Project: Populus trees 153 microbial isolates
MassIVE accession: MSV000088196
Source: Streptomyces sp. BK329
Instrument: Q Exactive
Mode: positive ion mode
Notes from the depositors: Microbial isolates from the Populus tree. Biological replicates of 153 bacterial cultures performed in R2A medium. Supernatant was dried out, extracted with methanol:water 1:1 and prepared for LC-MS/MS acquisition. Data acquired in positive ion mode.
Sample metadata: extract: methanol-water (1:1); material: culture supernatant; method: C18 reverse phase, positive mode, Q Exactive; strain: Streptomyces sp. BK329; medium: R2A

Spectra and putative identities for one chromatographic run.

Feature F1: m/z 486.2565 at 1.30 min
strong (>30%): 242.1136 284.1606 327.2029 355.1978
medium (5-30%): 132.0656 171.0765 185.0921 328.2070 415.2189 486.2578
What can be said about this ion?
Ion C21H36N5O8+, likely [M+H]+ of C21H35N5O8; structure open. Likely class: Carboxylic acids and derivatives. (p = 0.96)

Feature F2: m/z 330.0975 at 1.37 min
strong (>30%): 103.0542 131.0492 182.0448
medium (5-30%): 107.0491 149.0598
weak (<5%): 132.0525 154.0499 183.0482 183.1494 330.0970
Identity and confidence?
Ion formula probably C17H16NO6+. (p = 0.70)

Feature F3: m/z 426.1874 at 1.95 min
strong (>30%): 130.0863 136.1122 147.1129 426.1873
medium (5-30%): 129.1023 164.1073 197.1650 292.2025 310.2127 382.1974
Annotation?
C19H28N3O8+ fits the precursor and fragments; [M+H]+ of C19H27N3O8. Structure not assigned.

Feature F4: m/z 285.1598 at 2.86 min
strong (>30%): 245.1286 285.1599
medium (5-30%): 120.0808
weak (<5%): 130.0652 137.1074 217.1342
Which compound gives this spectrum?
Ion formula C17H21N2O2+; adduct and structure open. (p = 1.00)

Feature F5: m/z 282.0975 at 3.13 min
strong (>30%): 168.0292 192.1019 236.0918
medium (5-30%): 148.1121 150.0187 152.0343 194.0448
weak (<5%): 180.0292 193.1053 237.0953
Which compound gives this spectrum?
Ion C13H16NO6+, likely [M+H]+ of C13H15NO6; structure open. Likely class: Carboxylic acids and derivatives. (p = 0.92)

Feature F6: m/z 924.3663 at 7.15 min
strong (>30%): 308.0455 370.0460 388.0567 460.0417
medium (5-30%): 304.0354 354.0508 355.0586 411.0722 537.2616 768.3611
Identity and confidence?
No annotation.

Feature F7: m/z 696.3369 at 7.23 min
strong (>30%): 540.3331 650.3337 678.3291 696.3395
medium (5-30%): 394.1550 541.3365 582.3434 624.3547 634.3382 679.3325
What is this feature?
Ion C37H45F3N5O5+; neutral C37H44F3N5O5, RDBE 17; structure open.

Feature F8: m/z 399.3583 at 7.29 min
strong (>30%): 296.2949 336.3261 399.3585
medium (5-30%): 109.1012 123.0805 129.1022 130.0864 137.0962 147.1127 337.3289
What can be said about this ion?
Ion C23H47N2O3+, likely [M+H]+ of C23H46N2O3; structure open. Likely class: Carboxylic acids and derivatives. (p = 0.98).
Possible structures for C23H46N2O3 [M+H]+ (probability): Lys-C17:0, CCCCCCCCCCCCCCCCC(=O)NC(CCCCN)C(=O)O (in silico) (13%); none of these (87%)

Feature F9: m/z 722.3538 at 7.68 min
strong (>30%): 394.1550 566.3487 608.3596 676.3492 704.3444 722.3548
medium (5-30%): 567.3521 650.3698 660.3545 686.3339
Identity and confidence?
Best formula C39H46F3N5O5 as [M+H]+; not identified further.

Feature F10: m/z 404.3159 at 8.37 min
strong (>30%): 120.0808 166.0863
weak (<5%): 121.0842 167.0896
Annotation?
Putatively Phe-C16:0 (C25H41NO3, [M+H]+): CCCCCCCCCCCCCCCC(=O)NC(Cc1ccccc1)C(=O)O The isomer FA 16:0 amide of phenylalanine fits about as well.
